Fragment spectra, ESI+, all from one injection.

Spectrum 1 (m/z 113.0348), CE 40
53.002: 0.08 "C3HO+ (CH4N2O lost)"; 67.055: 0.05; 68.013: 0.10 "C3H2NO+ (CH3NO lost)"; 68.025: 0.04; 70.029: 1.00 "C3H4NO+ (HNCO lost)"; 95.024: 0.07 "C4H3N2O+ (H2O lost)"; 96.008: 0.63 "C4H2NO2+ (NH3 lost)"; 113.035: 1.00 "C4H5N2O2+ (precursor)"
Assignment: C4H4N2O2, seen as [M+H]+. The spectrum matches Uracil, O=c1cc[nH]c(=O)[nH]1 (MSI level 2). Compound class: Diazines. Observed at 1.2 min.

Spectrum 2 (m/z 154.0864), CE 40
55.055: 0.04; 59.049: 0.35 "C3H7O+ (C5H5NO lost)"; 67.042: 0.03; 67.055: 0.07 "C5H7+ (C3H5NO2 lost)"; 68.050: 0.10 "C4H6N+ (C4H6O2 lost)"; 80.050: 0.07 "C5H6N+ (C3H6O2 lost)"; 82.065: 0.04 "C5H8N+ (C3H4O2 lost)"; 95.061: 0.12; 95.086: 0.10 "C7H11+ (CHNO2 lost)"; 96.045: 1.00 "C5H6NO+ (C3H6O lost)"; 108.045: 0.07 "C6H6NO+ (C2H6O lost)"; 109.052: 0.12 "C6H7NO+•"; 110.060: 0.31 "C6H8NO+ (C2H4O lost)"; 123.068: 0.10 "C7H9NO+•"; 136.076: 0.05 "C8H10NO+ (H2O lost)"; 154.086: 0.62 "C8H12NO2+ (precursor)"
Assignment: Ion formula C8H12NO2+; adduct and structure open. Estimated probability 1.00. Observed at 1.2 min.

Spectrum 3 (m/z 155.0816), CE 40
54.034: 0.05 "C3H4N+"; 68.050: 0.12 "C4H6N+ (C3H5NO2 lost)"; 95.061: 1.00 "C5H7N2+ (C2H4O2 lost)"; 109.076: 0.09 "C6H9N2+ (CH2O2 lost)"; 137.071: 0.31 "C7H9N2O+ (H2O lost)"; 155.081: 0.06 "C7H11N2O2+ (precursor)"
Assignment: Likely formula C7H10N2O2 ([M+H]+, ion C7H11N2O2+). Estimated probability 1.00. Observed at 1.2 min.
Chance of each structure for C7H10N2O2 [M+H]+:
3-(1-methylimidazol-4-yl)propanoic acid, Cn1cnc(CCC(=O)O)c1, p=0.23
something else, p=0.77

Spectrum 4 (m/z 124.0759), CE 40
51.023: 0.07 "C4H3+ (C3H7NO lost)"; 52.019: 0.06 "C3H2N+ (C4H8O lost)"; 53.039: 0.33 "C4H5+ (C3H5NO lost)"; 68.050: 0.07 "C4H6N+ (C3H4O lost)"; 78.034: 0.41 "C5H4N+ (C2H6O lost)"; 79.042: 0.05; 80.050: 1.00 "C5H6N+ (C2H4O lost)"; 96.045: 0.51 "C5H6NO+ (C2H4 lost)"; 124.076: 0.08 "C7H10NO+ (precursor)"
Assignment: Likely formula C7H9NO ([M+H]+, ion C7H10NO+). Estimated probability 0.93. Observed at 1.2 min.
Chance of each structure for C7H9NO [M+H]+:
3,5-dimethyl-3H-pyridin-4-one, CC1=CN=CC(C)C1=O, p=0.17
2,3-dimethyl-3H-pyridin-4-one, CC1=NC=CC(=O)C1C, p=0.13
2,4-dimethyl-2H-pyridin-3-one, CC1=CC=NC(C)C1=O, p=0.12
something else, p=0.58

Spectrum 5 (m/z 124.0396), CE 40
51.023: 0.04; 52.018: 0.03 "C3H2N+ (C3H4O2 lost)"; 53.039: 0.23 "C4H5+ (C2HNO2 lost)"; 68.050: 0.05 "C4H6N+ (C2O2 lost)"; 78.034: 0.04 "C5H4N+ (CH2O2 lost)"; 79.042: 0.03; 80.050: 0.69 "C5H6N+ (CO2 lost)"; 96.045: 0.64 "C5H6NO+ (CO lost)"; 124.039: 1.00 "C6H6NO2+ (precursor)"
Assignment: Level 2: nicotinic acid | C6H5NO2 | [M+H]+ | c1ccncc1C(=O)O Could also be Isonicotinic acid (O=C(O)c1ccncc1). Class: Organoheterocyclic compounds / Pyridines and derivatives. Observed at 1.3 min.

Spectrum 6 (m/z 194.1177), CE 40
84.081: 0.03; 92.050: 0.12 "C6H6N+"; 106.065: 0.06 "C7H8N+ (C4H8O2 lost)"; 107.073: 1.00 "C7H9N+•"; 108.081: 0.14 "C7H10N+ (C4H6O2 lost)"; 148.076: 0.04; 194.117: 0.42 "C11H16NO2+ (precursor)"
Assignment: Likely formula C11H15NO2 ([M+H]+, ion C11H16NO2+). Class: Pyridines and derivatives. Estimated probability 0.90. Observed at 1.3 min.

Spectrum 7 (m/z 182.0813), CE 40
65.039: 0.05 "C5H5+"; 91.055: 1.00 "C7H7+ benzyl/tropylium"; 95.049: 0.47 "C6H7O+ from *c1ccc(O)cc1"; 107.049: 0.07 "C7H7O+ hydroxybenzyl"; 119.049: 0.28 "C8H7O+ (CH5NO2 lost)"; 123.044: 0.26 "C7H7O2+ (C2H5NO lost)"; 136.076: 0.43 "C8H10NO+ tyrosine immonium"; 147.044: 0.08 "C9H7O2+ (H2O + NH3 lost)"; 165.055: 0.09 "C9H9O3+ (NH3 lost)"
Assignment: Tyrosine, C9H11NO3, [M+H]+, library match (level 2). SMILES NC(Cc1ccc(O)cc1)C(=O)O. (Carboxylic acids and derivatives). Observed at 1.3 min.

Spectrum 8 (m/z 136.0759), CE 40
65.039: 0.16 "C5H5+ (C3H5NO lost)"; 91.055: 1.00 "C7H7+ (CH3NO lost)"; 107.049: 0.10 "C7H7O+ (CH3N lost)"; 119.049: 0.11 "C8H7O+ (NH3 lost)"; 136.076: 0.09 "C8H10NO+ (precursor)"
Assignment: Ion formula C8H10NO+; adduct and structure open. Class: Phenols. May be an in-source fragment. Estimated probability 1.00. Observed at 1.3 min.

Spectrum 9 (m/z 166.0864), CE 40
53.039: 0.02; 65.039: 0.02 "C5H5+"; 77.039: 0.03 "C6H5+ (C3H7NO2 lost)"; 79.055: 0.03 "C6H7+ (C3H5NO2 lost)"; 80.050: 0.06 "C5H6N+ (C4H6O2 lost)"; 91.054: 0.03 "C7H7+ (C2H5NO2 lost)"; 92.050: 0.08 "C6H6N+ (C3H6O2 lost)"; 94.066: 0.04 "C6H8N+ (C3H4O2 lost)"; 95.049: 0.04 "C6H7O+ (C3H5NO lost)"; 106.065: 0.14 "C7H8N+ (C2H4O2 lost)"; 107.073: 0.41 "C7H9N+•"; 108.045: 0.06 "C6H6NO+ (C3H6O lost)"; 120.081: 0.06 "C8H10N+ (CH2O2 lost)"; 122.097: 0.06 "C8H12N+ (CO2 lost)"; 136.040: 0.06 "C7H6NO2+ (C2H6 lost)"; 138.092: 0.09 "C8H12NO+ (CO lost)"; 151.063: 0.53 "C8H9NO2+•"; 166.086: 1.00 "C9H12NO2+ (precursor)"
Assignment: Likely formula C9H11NO2 ([M+H]+, ion C9H12NO2+). Estimated probability 0.97. Observed at 1.4 min.

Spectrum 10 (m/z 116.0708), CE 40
53.039: 0.03; 55.018: 0.47 "C3H3O+ (C2H7NO lost)"; 55.055: 0.13 "C4H7+ (CH3NO2 lost)"; 56.050: 0.05 "C3H6N+ (C2H4O2 lost)"; 57.034: 0.08 "C3H5O+ (C2H5NO lost)"; 70.065: 1.00 "C4H8N+ (CH2O2 lost)"; 71.049: 0.04 "C4H7O+ (CH3NO lost)"; 98.060: 0.23 "C5H8NO+ (H2O lost)"; 116.071: 0.34 "C5H10NO2+ (precursor)"
Assignment: Likely formula C5H9NO2 ([M+H]+, ion C5H10NO2+). Estimated probability 0.72. Observed at 1.4 min.

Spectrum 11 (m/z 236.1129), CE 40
57.034: 0.03; 58.066: 0.05 "C3H8N+"; 70.066: 0.84 "C4H8N+"; 84.081: 0.04; 88.076: 1.00 "C4H10NO+"; 174.113: 0.03; 192.123: 0.06 "C8H18NO4+ (CO2 lost)"
Assignment: Ion formula C9H18NO6+; adduct and structure open. Estimated probability 0.97. Observed at 1.4 min.

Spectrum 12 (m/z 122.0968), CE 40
65.039: 0.06 "C5H5+ (C3H7N lost)"; 92.050: 0.28 "C6H6N+ (C2H6 lost)"; 106.065: 0.09 "C7H8N+ (CH4 lost)"; 107.073: 1.00 "C7H9N+•"; 122.097: 0.97 "C8H12N+ (precursor)"
Assignment: Likely formula C8H11N ([M+H]+, ion C8H12N+). Estimated probability 0.94. Observed at 1.4 min.

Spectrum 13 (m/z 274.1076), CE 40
70.065: 0.26 "C4H8N+"; 72.081: 0.03; 80.050: 0.09 "C5H6N+"; 81.034: 0.04 "C5H5O+"; 84.081: 0.09 "C5H10N+"; 85.084: 0.03; 103.054: 0.03; 116.071: 0.05 "C5H10NO2+"; 117.057: 0.04; 131.049: 0.03; 144.081: 0.08 "C10H10N+"; 154.065: 0.11 "C11H8N+"; 172.076: 0.26 "C11H10NO+"; 182.060: 0.06 "C12H8NO+ (C3H8O3 lost)"; 200.071: 0.54 "C12H10NO2+ (C3H6O2 lost)"; 214.086: 0.03; 215.094: 1.00 "C13H13NO2+•"; 274.107: 0.28 "C15H16NO4+ (precursor)"
Assignment: Ion C15H16NO4+; neutral C15H15NO4, RDBE 9; structure open. Observed at 1.5 min.

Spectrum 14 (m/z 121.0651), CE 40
51.023: 0.33 "C4H3+ (C4H6O lost)"; 65.039: 0.13 "C5H5+ (C3H4O lost)"; 77.039: 0.58 "C6H5+ (C2H4O lost)"; 91.054: 0.56 "C7H7+ (CH2O lost)"; 93.070: 0.36 "C7H9+ (CO lost)"; 94.041: 0.04; 95.049: 1.00 "C6H7O+ (C2H2 lost)"; 103.054: 0.53 "C8H7+ (H2O lost)"; 105.045: 0.13; 121.065: 0.51 "C8H9O+ (precursor)"
Assignment: Ion formula C8H9O+; adduct and structure open. Estimated probability 1.00. Observed at 1.5 min.

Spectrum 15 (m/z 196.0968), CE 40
55.054: 0.88 "C4H7+"; 59.049: 0.14 "C3H7O+"; 68.050: 0.03; 83.049: 0.05 "C5H7O+"; 96.045: 1.00 "C5H6NO+"; 101.060: 0.26 "C5H9O2+ (C5H5NO lost)"; 196.097: 0.11 "C10H14NO3+ (precursor)"
Assignment: Ion formula C10H14NO3+; adduct and structure open. Estimated probability 0.99. Observed at 1.5 min.
Chance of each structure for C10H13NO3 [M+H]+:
5-(4-oxo-1-pyridinyl)pentanoic acid, O=C(O)CCCCn1ccc(=O)cc1, p=0.14
O=C([O-])CCCC[n+]1cccc(O)c1 (in silico), p=0.03
something else, p=0.83

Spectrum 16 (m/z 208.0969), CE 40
84.081: 0.07 "C5H10N+"; 91.055: 0.19 "C7H7+"; 95.050: 0.07 "C6H7O+"; 107.049: 0.09 "C7H7O+"; 107.073: 0.06; 115.054: 0.13 "C9H7+ (C2H7NO3 lost)"; 117.070: 0.28 "C9H9+ (C2H5NO3 lost)"; 133.052: 0.07; 134.060: 0.05 "C8H8NO+ (C3H6O2 lost)"; 145.065: 0.70 "C10H9O+ (CH5NO2 lost)"; 146.072: 0.06; 147.068: 0.06; 148.076: 0.09 "C9H10NO+ (C2H4O2 lost)"; 155.061: 0.12; 160.076: 0.21 "C10H10NO+ (CH4O2 lost)"; 162.092: 1.00 "C10H12NO+ (CH2O2 lost)"; 164.107: 0.06 "C10H14NO+ (CO2 lost)"; 208.097: 0.28 "C11H14NO3+ (precursor)"
Assignment: Likely formula C11H13NO3 ([M+H]+, ion C11H14NO3+). Estimated probability 0.96. Observed at 1.5 min.

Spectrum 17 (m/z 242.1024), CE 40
55.018: 0.15 "C3H3O+"; 58.065: 0.14 "C3H8N+"; 70.066: 0.13 "C4H8N+"; 80.050: 0.15 "C5H6N+"; 81.034: 0.14 "C5H5O+"; 84.081: 0.24 "C5H10N+"; 91.054: 0.15 "C7H7+"; 93.057: 0.19 "C6H7N+•"; 106.065: 0.40 "C7H8N+"; 110.060: 0.13 "C6H8NO+"; 114.055: 0.22 "C5H8NO2+"; 120.081: 0.26 "C8H10N+"; 121.065: 0.46 "C8H9O+"; 134.097: 0.45 "C9H12N+"; 149.084: 0.12 "C9H11NO+•"; 152.070: 0.20 "C8H10NO2+ (C3H6O3 lost)"; 162.091: 1.00 "C10H12NO+ (CH4O4 lost)"; 180.102: 0.87 "C10H14NO2+ (CH2O3 lost)"
Assignment: Best ion formula, uncertain: C11H16NO5+. Estimated probability 0.70. Observed at 1.5 min.

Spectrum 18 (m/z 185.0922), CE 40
53.039: 0.20 "C4H5+"; 54.034: 0.17 "C3H4N+"; 55.054: 0.21 "C4H7+"; 66.034: 0.20 "C4H4N+"; 67.055: 0.18 "C5H7+"; 70.065: 0.18 "C4H8N+"; 80.050: 0.28 "C5H6N+"; 81.045: 0.26 "C4H5N2+"; 84.081: 0.15 "C5H10N+"; 94.065: 0.48 "C6H8N+ (C2H5NO3 lost)"; 95.061: 0.23 "C5H7N2+ (C3H6O3 lost)"; 107.061: 0.33 "C6H7N2+ (C2H6O3 lost)"; 120.068: 0.70 "C7H8N2+•"; 121.076: 0.60 "C7H9N2+ (CH2O2 + H2O lost)"; 137.071: 0.17 "C7H9N2O+ (CH4O2 lost)"; 149.071: 1.00 "C8H9N2O+ (2 H2O lost)"; 167.082: 0.63 "C8H11N2O2+ (H2O lost)"; 185.092: 0.36 "C8H13N2O3+ (precursor)"
Assignment: Likely formula C8H12N2O3 ([M+H]+, ion C8H13N2O3+). Estimated probability 0.92. Observed at 1.6 min.
Chance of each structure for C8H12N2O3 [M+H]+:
3-[3-(hydroxymethyl)pyrazin-2-yl]propane-1,2-diol, OCc1nccnc1CC(O)CO, p=0.23
OCCc1ncc(CO)nc1CO (in silico), p=0.07
3-[5-(hydroxymethyl)pyrazin-2-yl]propane-1,2-diol, OCc1cnc(CC(O)CO)cn1, p=0.05
[5,6-bis(hydroxymethyl)-3-methylpyrazin-2-yl]methanol, Cc1nc(CO)c(CO)nc1CO, p=0.03
1-[5-(2-hydroxyethyl)pyrazin-2-yl]ethane-1,2-diol, OCCc1cnc(C(O)CO)cn1 (in silico), p=0.03
something else, p=0.59

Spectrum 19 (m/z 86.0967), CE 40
55.018: 0.03; 56.050: 1.00 "C3H6N+ (C2H6 lost)"; 57.058: 0.76; 58.065: 0.13 "C3H8N+ (C2H4 lost)"; 67.055: 0.04; 69.070: 0.74 "C5H9+ (NH3 lost)"; 70.065: 0.10 "C4H8N+ (CH4 lost)"; 86.097: 0.90 "C5H12N+ (precursor)"
Assignment: Ion formula C5H12N+; adduct and structure open. May be an in-source fragment. Estimated probability 1.00. Observed at 1.6 min.

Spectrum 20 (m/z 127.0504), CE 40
51.023: 0.03 "C4H3+ (CH4N2O2 lost)"; 53.039: 0.46 "C4H5+ (CH2N2O2 lost)"; 54.034: 0.50 "C3H4N+ (C2H3NO2 lost)"; 55.018: 0.13 "C3H3O+ (C2H4N2O lost)"; 55.055: 0.03 "C4H7+ (CN2O2 lost)"; 56.050: 0.27 "C3H6N+ (C2HNO2 lost)"; 71.013: 0.03 "C3H3O2+ (C2H4N2 lost)"; 71.049: 0.03 "C4H7O+ (CN2O lost)"; 79.055: 0.12; 81.034: 0.16; 81.045: 0.05 "C4H5N2+ (CH2O2 lost)"; 81.070: 0.41; 82.029: 0.18 "C4H4NO+ (CH3NO lost)"; 84.045: 0.27 "C4H6NO+ (HNCO lost)"; 109.029: 0.18; 109.040: 0.20 "C5H5N2O+ (H2O lost)"; 110.024: 0.56 "C5H4NO2+ (NH3 lost)"; 127.051: 1.00 "C5H7N2O2+ (precursor)"
Assignment: Ion formula C5H7N2O2+; adduct and structure open. Estimated probability 0.99. Observed at 1.6 min.

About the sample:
Species: Homo sapiens
Instrument: Thermo Fusion Tribrid Orbitrap
Run details: material: feces; extract: 80% methanol with 0.1% formic acid; chromatography: Reversed phase; BEH C18 column (2.1 × 100 mm, 1.7 µm particle size; ); treatment: defined diet
Title: Global profiling for human feces
Accession: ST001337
